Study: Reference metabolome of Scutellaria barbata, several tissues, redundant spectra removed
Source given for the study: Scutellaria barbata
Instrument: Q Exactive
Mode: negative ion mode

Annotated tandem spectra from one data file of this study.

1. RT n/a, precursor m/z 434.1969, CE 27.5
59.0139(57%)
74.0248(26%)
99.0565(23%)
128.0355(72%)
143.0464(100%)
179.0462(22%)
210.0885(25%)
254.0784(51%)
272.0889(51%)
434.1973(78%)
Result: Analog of S-hexyl-glutathione (CCCCCCSCC(NC(=O)CCC(N)C(=O)O)C(=O)NCC(=O)O); mass difference +44.0262, +C2H4O. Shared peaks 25, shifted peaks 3. That gives C18H33N3O7S ([M-H]-). Treat the relationship as a lead only.
Peak formulas, by exact mass: 434.1973 precursor | 272.0889 C10H14N3O6- | 254.0784 C10H12N3O5- | 210.0885 C9H12N3O3- | 179.0462 C8H7N2O3- | 143.0464 C5H7N2O3- | 128.0355 C5H6NO3- | 99.0565 C4H7N2O- | 74.0248 C2H4NO2-

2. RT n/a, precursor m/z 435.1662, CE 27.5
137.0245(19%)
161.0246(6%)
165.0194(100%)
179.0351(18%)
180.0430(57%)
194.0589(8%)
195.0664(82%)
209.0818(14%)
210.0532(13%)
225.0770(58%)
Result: Likely formula C22H28O9 ([M-H]-, ion C22H27O9-). Estimated probability 0.99.
Chance of each structure for C22H28O9 [M-H]-: COc1cc(C(O)C(CO)Oc2c(OC)cc(C=CCO)cc2OC)cc(OC)c1O (0.43) | other (0.57)
Peak formulas, by exact mass: 225.0770 C11H13O5- | 210.0532 C10H10O5-• | 209.0818 C11H13O4- | 195.0664 C10H11O4- | 180.0430 C9H8O4-• | 179.0351 C9H7O4- | 165.0194 C8H5O4- | 161.0246 C9H5O3- | 137.0245 C7H5O3-

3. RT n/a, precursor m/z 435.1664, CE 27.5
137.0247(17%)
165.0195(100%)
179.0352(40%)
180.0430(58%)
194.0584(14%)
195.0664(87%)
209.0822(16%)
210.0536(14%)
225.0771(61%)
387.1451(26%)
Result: Likely formula C22H28O9 ([M-H]-, ion C22H27O9-). Estimated probability 0.99.
Chance of each structure for C22H28O9 [M-H]-: COc1cc(C(O)C(CO)Oc2c(OC)cc(C=CCO)cc2OC)cc(OC)c1O (0.43) | other (0.57)
Peak formulas, by exact mass: 387.1451 C21H23O7- | 225.0771 C11H13O5- | 210.0536 C10H10O5-• | 209.0822 C11H13O4- | 195.0664 C10H11O4- | 194.0584 C10H10O4-• | 180.0430 C9H8O4-• | 179.0352 C9H7O4- | 165.0195 C8H5O4- | 137.0247 C7H5O3-

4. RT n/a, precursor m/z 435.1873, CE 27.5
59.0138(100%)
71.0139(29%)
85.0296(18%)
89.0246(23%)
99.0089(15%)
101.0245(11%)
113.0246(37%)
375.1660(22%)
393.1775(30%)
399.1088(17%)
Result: The ion is C19H31O11-. Estimated probability 1.00.
Peak formulas, by exact mass: 393.1775 C17H29O10- | 375.1660 C17H27O9- | 113.0246 C5H5O3- | 101.0245 C4H5O3- | 99.0089 C4H3O3- | 89.0246 C3H5O3- | 85.0296 C4H5O2- | 71.0139 C3H3O2- | 59.0138 C2H3O2-

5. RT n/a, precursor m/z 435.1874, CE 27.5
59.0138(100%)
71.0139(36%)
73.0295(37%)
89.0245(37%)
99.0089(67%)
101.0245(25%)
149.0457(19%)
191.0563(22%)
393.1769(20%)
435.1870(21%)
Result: Likely formula C19H32O11 ([M-H]-, ion C19H31O11-). Estimated probability 0.97.
Chance of each structure for C19H32O11 [M-H]-: CCC=CCCOC1OC(COC2OCC(O)(CO)C2O)C(O)C(O)C1OC(C)=O (in silico) (0.16) | other (0.84)
Peak formulas, by exact mass: 435.1870 precursor | 393.1769 C17H29O10- | 191.0563 C7H11O6- | 149.0457 C5H9O5- | 101.0245 C4H5O3- | 99.0089 C4H3O3- | 89.0245 C3H5O3- | 73.0295 C3H5O2- | 71.0139 C3H3O2- | 59.0138 C2H3O2-

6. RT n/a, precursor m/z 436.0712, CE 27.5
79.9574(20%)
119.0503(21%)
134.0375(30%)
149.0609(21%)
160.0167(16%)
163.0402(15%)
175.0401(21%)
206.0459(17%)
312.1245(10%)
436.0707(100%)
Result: Likely formula C19H19NO9S ([M-H]-, ion C19H18NO9S-). Estimated probability 0.99.
Chance of each structure for C19H19NO9S [M-H]-: COc1cc(C=CC(=O)NC(Cc2ccc(OS(=O)(=O)O)cc2)C(=O)O)ccc1O (in silico) (0.13) | COc1cc(C=CC(=O)NC(Cc2ccc(O)cc2)C(=O)O)ccc1OS(=O)(=O)O (in silico) (0.04) | other (0.83)
Peak formulas, by exact mass: 436.0707 precursor | 312.1245 C18H18NO4- | 206.0459 C10H8NO4- | 175.0401 C10H7O3- | 163.0402 C9H7O3- | 149.0609 C9H9O2- | 134.0375 C8H6O2-• | 119.0503 C8H7O-

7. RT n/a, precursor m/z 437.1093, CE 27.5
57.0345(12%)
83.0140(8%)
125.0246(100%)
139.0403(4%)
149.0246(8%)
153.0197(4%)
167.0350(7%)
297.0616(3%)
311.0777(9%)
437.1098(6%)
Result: Likely formula C20H22O11 ([M-H]-, ion C20H21O11-). Estimated probability 0.99.
Chance of each structure for C20H22O11 [M-H]-: COc1cc(C(=O)OCC2OC(Oc3cc(O)cc(O)c3)C(O)C(O)C2O)ccc1O (0.30) | other (0.70)
Peak formulas, by exact mass: 437.1098 precursor | 311.0777 C14H15O8- | 167.0350 C8H7O4- | 153.0197 C7H5O4- | 149.0246 C8H5O3- | 125.0246 C6H5O3- | 83.0140 C4H3O2- | 57.0345 C3H5O-

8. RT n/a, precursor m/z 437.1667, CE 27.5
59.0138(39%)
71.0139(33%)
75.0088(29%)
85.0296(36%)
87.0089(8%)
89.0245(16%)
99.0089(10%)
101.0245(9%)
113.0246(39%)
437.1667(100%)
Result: The ion is C18H29O12-. Estimated probability 1.00.
Peak formulas, by exact mass: 437.1667 precursor | 113.0246 C5H5O3- | 101.0245 C4H5O3- | 99.0089 C4H3O3- | 89.0245 C3H5O3- | 87.0089 C3H3O3- | 85.0296 C4H5O2- | 75.0088 C2H3O3- | 71.0139 C3H3O2- | 59.0138 C2H3O2-

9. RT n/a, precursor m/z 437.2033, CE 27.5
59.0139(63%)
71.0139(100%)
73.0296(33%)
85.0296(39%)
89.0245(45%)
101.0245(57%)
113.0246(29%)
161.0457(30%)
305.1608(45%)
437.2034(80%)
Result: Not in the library, but it fragments like 1-Octen-3-yl primeveroside (C=CC(CCCCC)OC1OC(COC2OCC(O)C(O)C2O)C(O)C(O)C1O) offset by +15.9949 = +O. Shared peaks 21, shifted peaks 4. That gives C19H34O11 ([M-H]-). Probably an extra oxygen (hydroxylated or oxidized form); the site is not known. The scaffold is a hypothesis.
Peak formulas, by exact mass: 437.2034 precursor | 305.1608 C14H25O7- | 161.0457 C6H9O5- | 113.0246 C5H5O3- | 101.0245 C4H5O3- | 89.0245 C3H5O3- | 85.0296 C4H5O2- | 73.0296 C3H5O2- | 71.0139 C3H3O2- | 59.0139 C2H3O2-

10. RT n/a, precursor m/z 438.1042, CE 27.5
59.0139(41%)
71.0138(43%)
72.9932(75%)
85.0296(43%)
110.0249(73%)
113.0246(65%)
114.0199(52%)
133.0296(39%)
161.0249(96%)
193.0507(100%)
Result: Ion formula probably C19H20NO11-. Estimated probability 0.81.
Peak formulas, by exact mass: 193.0507 C10H9O4- | 161.0249 C9H5O3- | 133.0296 C8H5O2- | 114.0199 C4H4NO3- | 113.0246 C5H5O3- | 110.0249 C5H4NO2- | 85.0296 C4H5O2- | 72.9932 C2HO3- | 71.0138 C3H3O2- | 59.0139 C2H3O2-

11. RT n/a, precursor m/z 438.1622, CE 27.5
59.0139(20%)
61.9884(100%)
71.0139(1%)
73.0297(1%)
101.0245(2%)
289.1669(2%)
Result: Level 4: C17H28NO12-.
Peak formulas, by exact mass: 59.0139 C2H3O2-

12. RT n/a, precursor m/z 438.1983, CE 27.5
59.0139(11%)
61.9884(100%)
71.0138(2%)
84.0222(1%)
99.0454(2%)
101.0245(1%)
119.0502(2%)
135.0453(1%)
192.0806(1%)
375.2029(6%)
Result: Precursor ion composition C18H32NO11-; no structure assigned.
Peak formulas, by exact mass: 59.0139 C2H3O2-

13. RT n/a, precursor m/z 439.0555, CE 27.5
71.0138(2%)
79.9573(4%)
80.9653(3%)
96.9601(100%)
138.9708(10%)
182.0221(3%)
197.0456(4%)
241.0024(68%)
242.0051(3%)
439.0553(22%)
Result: Likely formula C15H20O13S ([M-H]-, ion C15H19O13S-). Estimated probability 0.99.
Chance of each structure for C15H20O13S [M-H]-: COc1cc(C(=O)O)cc(OC)c1OC1OC(COS(=O)(=O)O)C(O)C(O)C1O (in silico) (0.16) | other (0.84)
Peak formulas, by exact mass: 439.0553 precursor | 241.0024 C6H9O8S- | 138.9708 C2H3O5S- | 96.9601 HO4S-

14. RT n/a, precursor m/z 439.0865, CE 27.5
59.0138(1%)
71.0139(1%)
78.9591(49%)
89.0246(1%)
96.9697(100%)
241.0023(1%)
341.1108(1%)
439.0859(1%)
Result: Likely formula C12H25O15P ([M-H]-, ion C12H24O15P-). Estimated probability 0.98.
Chance of each structure for C12H25O15P [M-H]-: O=P(O)(O)OC(O)C(O)C(O)C(O)C(O)COC1OC(CO)C(O)C(O)C1O (in silico) (0.07) | O=P(O)(O)OCC(O)C(O)C(O)C(O)C(O)OCC1OC(O)C(O)C(O)C1O (in silico) (0.03) | other (0.90)
Peak formulas, by exact mass: 439.0859 precursor | 96.9697 H2O4P- | 78.9591 O3P-

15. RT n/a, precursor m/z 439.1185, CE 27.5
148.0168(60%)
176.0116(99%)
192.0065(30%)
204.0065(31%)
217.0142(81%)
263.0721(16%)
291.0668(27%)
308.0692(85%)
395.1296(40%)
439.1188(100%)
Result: Likely formula C27H20O6 ([M-H]-, ion C27H19O6-). Estimated probability 0.99.
Peak formulas, by exact mass: 439.1188 precursor | 395.1296 C26H19O4- | 308.0692 C18H12O5-• | 291.0668 C18H11O4- | 263.0721 C17H11O3-

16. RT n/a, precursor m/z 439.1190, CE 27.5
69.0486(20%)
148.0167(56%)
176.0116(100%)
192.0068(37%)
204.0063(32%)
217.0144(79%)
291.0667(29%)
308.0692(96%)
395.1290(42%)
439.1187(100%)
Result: Likely formula C27H20O6 ([M-H]-, ion C27H19O6-). Estimated probability 0.99.
Peak formulas, by exact mass: 439.1187 precursor | 395.1290 C26H19O4- | 308.0692 C18H12O5-• | 291.0667 C18H11O4-

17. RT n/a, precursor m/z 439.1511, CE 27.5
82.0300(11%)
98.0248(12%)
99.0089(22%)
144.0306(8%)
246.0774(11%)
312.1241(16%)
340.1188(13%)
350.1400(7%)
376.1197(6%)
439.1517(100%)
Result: The ion is C23H23N2O7-. Estimated probability 0.99.
Peak formulas, by exact mass: 439.1517 precursor | 376.1197 C22H18NO5- | 350.1400 C21H20NO4- | 340.1188 C19H18NO5- | 312.1241 C18H18NO4- | 246.0774 C13H12NO4- | 144.0306 C5H6NO4- | 99.0089 C4H3O3- | 98.0248 C4H4NO2- | 82.0300 C4H4NO-

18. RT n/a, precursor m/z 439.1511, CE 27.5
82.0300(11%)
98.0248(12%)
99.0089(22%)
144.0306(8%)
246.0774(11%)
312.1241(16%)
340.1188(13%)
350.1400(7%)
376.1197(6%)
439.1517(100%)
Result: The ion is C23H23N2O7-. Estimated probability 0.99.
Peak formulas, by exact mass: 439.1517 precursor | 376.1197 C22H18NO5- | 350.1400 C21H20NO4- | 340.1188 C19H18NO5- | 312.1241 C18H18NO4- | 246.0774 C13H12NO4- | 144.0306 C5H6NO4- | 99.0089 C4H3O3- | 98.0248 C4H4NO2- | 82.0300 C4H4NO-

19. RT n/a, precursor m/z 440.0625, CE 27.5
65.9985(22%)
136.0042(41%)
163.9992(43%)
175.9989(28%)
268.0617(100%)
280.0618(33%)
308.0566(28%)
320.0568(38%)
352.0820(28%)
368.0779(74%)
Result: Ion C21H14NO10-; neutral C21H15NO10, RDBE 15; structure open.
Peak formulas, by exact mass: 368.0779 C19H14NO7- | 352.0820 C19H14NO6- | 320.0568 C18H10NO5- | 308.0566 C17H10NO5- | 280.0618 C16H10NO4- | 268.0617 C15H10NO4- | 65.9985 C3NO-

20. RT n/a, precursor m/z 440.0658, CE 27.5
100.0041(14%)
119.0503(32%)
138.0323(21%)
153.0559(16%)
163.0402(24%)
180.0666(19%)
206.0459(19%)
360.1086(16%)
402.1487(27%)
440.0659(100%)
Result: Likely formula C18H19NO10S ([M-H]-, ion C18H18NO10S-). Likely class: Carboxylic acids and derivatives. Estimated probability 1.00.
Peak formulas, by exact mass: 440.0659 precursor | 360.1086 C18H18NO7- | 206.0459 C10H8NO4- | 180.0666 C9H10NO3- | 163.0402 C9H7O3- | 153.0559 C8H9O3- | 138.0323 C7H6O3-• | 119.0503 C8H7O- | 100.0041 C3H2NO3-

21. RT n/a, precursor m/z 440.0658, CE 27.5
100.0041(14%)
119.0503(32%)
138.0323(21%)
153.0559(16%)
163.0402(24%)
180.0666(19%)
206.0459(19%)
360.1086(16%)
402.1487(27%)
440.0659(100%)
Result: Likely formula C18H19NO10S ([M-H]-, ion C18H18NO10S-). Estimated probability 1.00.
Peak formulas, by exact mass: 440.0659 precursor | 360.1086 C18H18NO7- | 206.0459 C10H8NO4- | 180.0666 C9H10NO3- | 163.0402 C9H7O3- | 153.0559 C8H9O3- | 138.0323 C7H6O3-• | 119.0503 C8H7O- | 100.0041 C3H2NO3-

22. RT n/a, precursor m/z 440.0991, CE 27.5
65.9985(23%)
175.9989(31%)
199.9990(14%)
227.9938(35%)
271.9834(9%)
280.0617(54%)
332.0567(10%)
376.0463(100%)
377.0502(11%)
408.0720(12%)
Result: Ion C22H18NO9-; neutral C22H19NO9, RDBE 14; structure open.
Peak formulas, by exact mass: 408.0720 C21H14NO8- | 332.0567 C19H10NO5- | 280.0617 C16H10NO4- | 65.9985 C3NO-

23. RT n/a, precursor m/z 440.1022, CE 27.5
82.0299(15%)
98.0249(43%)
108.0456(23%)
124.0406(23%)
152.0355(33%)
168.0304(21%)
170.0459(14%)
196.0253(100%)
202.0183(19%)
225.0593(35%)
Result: C19H22NO9S- fits the precursor and fragments; [M-H]- of C19H23NO9S. Structure not assigned.
Peak formulas, by exact mass: 225.0593 C11H13O3S- | 202.0183 C7H8NO4S- | 196.0253 C8H6NO5- | 170.0459 C7H8NO4- | 168.0304 C7H6NO4- | 152.0355 C7H6NO3- | 124.0406 C6H6NO2- | 108.0456 C6H6NO- | 98.0249 C4H4NO2- | 82.0299 C4H4NO-

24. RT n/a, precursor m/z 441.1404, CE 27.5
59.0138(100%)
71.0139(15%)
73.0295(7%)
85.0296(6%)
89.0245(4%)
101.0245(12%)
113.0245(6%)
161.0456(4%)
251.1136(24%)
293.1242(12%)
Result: Likely formula C20H26O11 ([M-H]-, ion C20H25O11-). Estimated probability 0.97.
Peak formulas, by exact mass: 293.1242 C12H21O8- | 251.1136 C10H19O7- | 113.0245 C5H5O3- | 101.0245 C4H5O3- | 89.0245 C3H5O3- | 85.0296 C4H5O2- | 73.0295 C3H5O2- | 71.0139 C3H3O2- | 59.0138 C2H3O2-

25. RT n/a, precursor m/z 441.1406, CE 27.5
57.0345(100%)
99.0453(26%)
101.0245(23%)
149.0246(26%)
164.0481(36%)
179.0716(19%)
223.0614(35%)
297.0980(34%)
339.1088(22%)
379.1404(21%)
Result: Likely formula C20H26O11 ([M-H]-, ion C20H25O11-). Estimated probability 1.00.
Peak formulas, by exact mass: 379.1404 C19H23O8- | 339.1088 C16H19O8- | 297.0980 C14H17O7- | 223.0614 C11H11O5- | 179.0716 C10H11O3- | 164.0481 C9H8O3-• | 149.0246 C8H5O3- | 101.0245 C4H5O3- | 99.0453 C5H7O2- | 57.0345 C3H5O-

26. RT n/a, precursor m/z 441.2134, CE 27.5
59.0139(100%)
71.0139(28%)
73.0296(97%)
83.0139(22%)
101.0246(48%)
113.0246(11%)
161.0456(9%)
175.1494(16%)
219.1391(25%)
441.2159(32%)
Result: Likely formula C22H34O9 ([M-H]-, ion C22H33O9-). Estimated probability 0.97.
Peak formulas, by exact mass: 441.2159 precursor | 219.1391 C14H19O2- | 175.1494 C13H19- | 161.0456 C6H9O5- | 113.0246 C5H5O3- | 101.0246 C4H5O3- | 83.0139 C4H3O2- | 73.0296 C3H5O2- | 71.0139 C3H3O2- | 59.0139 C2H3O2-

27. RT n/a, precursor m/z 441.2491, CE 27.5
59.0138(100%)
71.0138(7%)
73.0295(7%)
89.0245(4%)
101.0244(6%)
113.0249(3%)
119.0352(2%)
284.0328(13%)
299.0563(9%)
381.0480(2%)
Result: Likely formula C23H38O8 ([M-H]-, ion C23H37O8-). Estimated probability 0.91.
Peak formulas, by exact mass: 101.0244 C4H5O3- | 89.0245 C3H5O3- | 73.0295 C3H5O2- | 71.0138 C3H3O2- | 59.0138 C2H3O2-

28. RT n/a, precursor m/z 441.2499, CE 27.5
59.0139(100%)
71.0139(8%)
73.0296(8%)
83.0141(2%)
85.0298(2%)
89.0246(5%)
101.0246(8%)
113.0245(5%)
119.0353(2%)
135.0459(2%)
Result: The ion is C23H37O8-. Estimated probability 0.98.
Peak formulas, by exact mass: 113.0245 C5H5O3- | 101.0246 C4H5O3- | 89.0246 C3H5O3- | 73.0296 C3H5O2- | 71.0139 C3H3O2- | 59.0139 C2H3O2-

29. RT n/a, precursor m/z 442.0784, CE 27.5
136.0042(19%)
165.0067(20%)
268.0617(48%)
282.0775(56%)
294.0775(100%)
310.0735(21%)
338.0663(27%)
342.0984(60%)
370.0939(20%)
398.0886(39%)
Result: Ion formula probably C21H16NO10-. Estimated probability 0.79.
Peak formulas, by exact mass: 398.0886 C20H16NO8- | 370.0939 C19H16NO7- | 342.0984 C18H16NO6- | 338.0663 C18H12NO6- | 310.0735 C17H12NO5- | 294.0775 C17H12NO4- | 282.0775 C16H12NO4- | 268.0617 C15H10NO4-

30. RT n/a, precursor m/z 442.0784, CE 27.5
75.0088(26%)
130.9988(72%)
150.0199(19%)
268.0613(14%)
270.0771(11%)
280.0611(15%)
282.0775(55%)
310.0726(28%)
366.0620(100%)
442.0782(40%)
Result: Ion formula probably C21H16NO10-. Estimated probability 0.60.
Peak formulas, by exact mass: 442.0782 precursor | 366.0620 C19H12NO7- | 310.0726 C17H12NO5- | 282.0775 C16H12NO4- | 280.0611 C16H10NO4- | 270.0771 C15H12NO4- | 268.0613 C15H10NO4- | 150.0199 C7H4NO3- | 130.9988 C4H3O5- | 75.0088 C2H3O3-

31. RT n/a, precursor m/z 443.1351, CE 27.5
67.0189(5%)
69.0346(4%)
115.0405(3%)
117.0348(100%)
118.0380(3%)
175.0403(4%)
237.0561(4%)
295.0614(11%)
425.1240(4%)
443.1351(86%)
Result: Likely formula C23H24O9 ([M-H]-, ion C23H23O9-). Estimated probability 0.98.
Peak formulas, by exact mass: 443.1351 precursor | 295.0614 C17H11O5- | 117.0348 C8H5O- | 69.0346 C4H5O- | 67.0189 C4H3O-

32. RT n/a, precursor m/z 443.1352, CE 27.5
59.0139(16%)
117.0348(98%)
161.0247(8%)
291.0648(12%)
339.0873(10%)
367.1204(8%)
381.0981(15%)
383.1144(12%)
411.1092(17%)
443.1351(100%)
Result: The ion is C23H23O9-. Estimated probability 0.98.
Peak formulas, by exact mass: 443.1351 precursor | 411.1092 C22H19O8- | 383.1144 C21H19O7- | 381.0981 C21H17O7- | 367.1204 C21H19O6- | 339.0873 C19H15O6- | 161.0247 C9H5O3- | 117.0348 C8H5O- | 59.0139 C2H3O2-

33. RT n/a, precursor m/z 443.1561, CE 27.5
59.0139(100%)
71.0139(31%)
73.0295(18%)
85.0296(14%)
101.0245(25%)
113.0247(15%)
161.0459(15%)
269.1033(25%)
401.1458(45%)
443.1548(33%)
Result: Likely formula C20H28O11 ([M-H]-, ion C20H27O11-). Likely class: Organooxygen compounds. Estimated probability 0.98.
Peak formulas, by exact mass: 443.1548 precursor | 401.1458 C18H25O10- | 269.1033 C13H17O6- | 161.0459 C6H9O5- | 113.0247 C5H5O3- | 101.0245 C4H5O3- | 85.0296 C4H5O2- | 73.0295 C3H5O2- | 71.0139 C3H3O2- | 59.0139 C2H3O2-

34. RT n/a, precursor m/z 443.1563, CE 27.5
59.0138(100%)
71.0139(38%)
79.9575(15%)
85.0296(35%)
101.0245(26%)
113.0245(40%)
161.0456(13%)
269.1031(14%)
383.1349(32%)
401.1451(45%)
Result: The ion is C20H27O11-. Likely class: Organooxygen compounds. Estimated probability 1.00.
Peak formulas, by exact mass: 401.1451 C18H25O10- | 383.1349 C18H23O9- | 269.1031 C13H17O6- | 161.0456 C6H9O5- | 113.0245 C5H5O3- | 101.0245 C4H5O3- | 85.0296 C4H5O2- | 71.0139 C3H3O2- | 59.0138 C2H3O2-

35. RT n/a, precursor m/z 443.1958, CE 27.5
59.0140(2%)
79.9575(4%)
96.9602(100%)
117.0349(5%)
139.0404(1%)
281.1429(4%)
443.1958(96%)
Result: Likely formula C18H36O10S ([M-H]-, ion C18H35O10S-). Likely class: Fatty Acyls. Estimated probability 0.99.
Peak formulas, by exact mass: 443.1958 precursor | 281.1429 C12H25O5S- | 117.0349 C8H5O- | 96.9602 HO4S-

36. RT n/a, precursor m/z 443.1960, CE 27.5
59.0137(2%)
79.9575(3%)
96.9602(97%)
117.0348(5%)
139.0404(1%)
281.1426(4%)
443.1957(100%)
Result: Likely formula C18H36O10S ([M-H]-, ion C18H35O10S-). Likely class: Fatty Acyls. Estimated probability 0.99.
Peak formulas, by exact mass: 443.1957 precursor | 281.1426 C12H25O5S- | 117.0348 C8H5O- | 96.9602 HO4S-

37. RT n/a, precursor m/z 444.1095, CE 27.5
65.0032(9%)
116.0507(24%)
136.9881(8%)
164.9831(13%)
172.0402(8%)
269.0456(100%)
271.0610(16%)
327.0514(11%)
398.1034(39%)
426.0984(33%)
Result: Ion formula probably C25H18NO7-. Estimated probability 0.86.
Peak formulas, by exact mass: 426.0984 C25H16NO6- | 398.1034 C24H16NO5- | 327.0514 C17H11O7- | 271.0610 C15H11O5- | 269.0456 C15H9O5- | 172.0402 C10H6NO2- | 116.0507 C8H6N- | 65.0032 C4HO-

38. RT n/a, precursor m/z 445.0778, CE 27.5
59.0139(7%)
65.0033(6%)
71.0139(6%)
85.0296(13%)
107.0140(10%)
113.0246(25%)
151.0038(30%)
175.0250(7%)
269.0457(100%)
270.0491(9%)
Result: Level 2: apigenin-7-O-glucuronide | C21H18O11 | [M-H]- | O=C(O)C1OC(Oc2cc(O)c3c(=O)cc(-c4ccc(O)cc4)oc3c2)C(O)C(O)C1O The isomer baicalin (O=C(O)C1OC(Oc2cc3oc(-c4ccccc4)cc(=O)c3c(O)c2O)C(O)C(O)C1O) fits about as well.
Peak formulas, by exact mass: 269.0457 C15H9O5- | 175.0250 C6H7O6- | 113.0246 C5H5O3- | 85.0296 C4H5O2- | 71.0139 C3H3O2- | 65.0033 C4HO- | 59.0139 C2H3O2-
